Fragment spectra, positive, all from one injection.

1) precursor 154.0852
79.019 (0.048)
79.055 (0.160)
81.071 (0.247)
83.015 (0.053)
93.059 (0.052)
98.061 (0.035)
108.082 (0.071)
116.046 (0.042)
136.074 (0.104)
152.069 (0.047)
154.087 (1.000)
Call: Ion C8H12NO2+, likely [M+H]+ of C8H11NO2; structure open. tR 100 s.
Chance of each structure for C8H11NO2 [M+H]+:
4-Deoxypyridoxine, Cc1ncc(CO)c(C)c1O (42%)
3-propylidene-Delta1-pyrroline-5-carboxylic acid, CCC=C1C=NC(C(=O)O)C1 (15%)
none of these (43%)

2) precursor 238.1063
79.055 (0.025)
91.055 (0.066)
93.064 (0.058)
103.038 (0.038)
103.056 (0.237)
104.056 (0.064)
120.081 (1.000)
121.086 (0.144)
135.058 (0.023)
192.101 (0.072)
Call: Best structure, with high confidence: N-lactoyl-phenylalanine, CC(O)C(=O)NC(Cc1ccccc1)C(=O)O (C12H15NO4, [M+H]+). Class: Carboxylic acids and derivatives. tR 129 s.
Chance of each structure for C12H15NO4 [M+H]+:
N-lactoyl-phenylalanine, CC(O)C(=O)NC(Cc1ccccc1)C(=O)O (90%)
none of these (10%)

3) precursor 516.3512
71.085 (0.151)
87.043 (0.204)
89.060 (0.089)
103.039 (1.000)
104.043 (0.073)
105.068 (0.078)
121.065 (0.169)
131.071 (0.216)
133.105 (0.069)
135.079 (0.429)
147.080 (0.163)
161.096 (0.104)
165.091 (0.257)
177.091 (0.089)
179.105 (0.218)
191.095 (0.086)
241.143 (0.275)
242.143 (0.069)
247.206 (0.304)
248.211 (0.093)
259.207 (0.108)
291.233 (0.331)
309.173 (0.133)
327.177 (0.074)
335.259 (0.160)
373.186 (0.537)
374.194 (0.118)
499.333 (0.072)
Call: Ion C27H50NO8+, likely [M+NH4]+ of C27H46O8; structure open. tR 248 s.
Chance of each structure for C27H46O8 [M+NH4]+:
CCCCCCCCCc1ccc(OCCOCCOCCOCCOCCOCC(=O)O)cc1 (40%)
CCCCCCC(C)(C)c1ccc(OCCOCCOCCOCCOCCOCC(=O)O)cc1 (in silico) (6%)
CCC(C)CCC(CC)c1ccc(OCCOCCOCCOCCOCCOCC(=O)O)cc1 (3%)
none of these (51%)

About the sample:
Instrument: Maxis II HD Bruker q-TOF
Study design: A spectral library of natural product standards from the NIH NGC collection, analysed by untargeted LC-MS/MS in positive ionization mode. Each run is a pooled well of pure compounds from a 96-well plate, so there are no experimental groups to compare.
Run type: standard
Title: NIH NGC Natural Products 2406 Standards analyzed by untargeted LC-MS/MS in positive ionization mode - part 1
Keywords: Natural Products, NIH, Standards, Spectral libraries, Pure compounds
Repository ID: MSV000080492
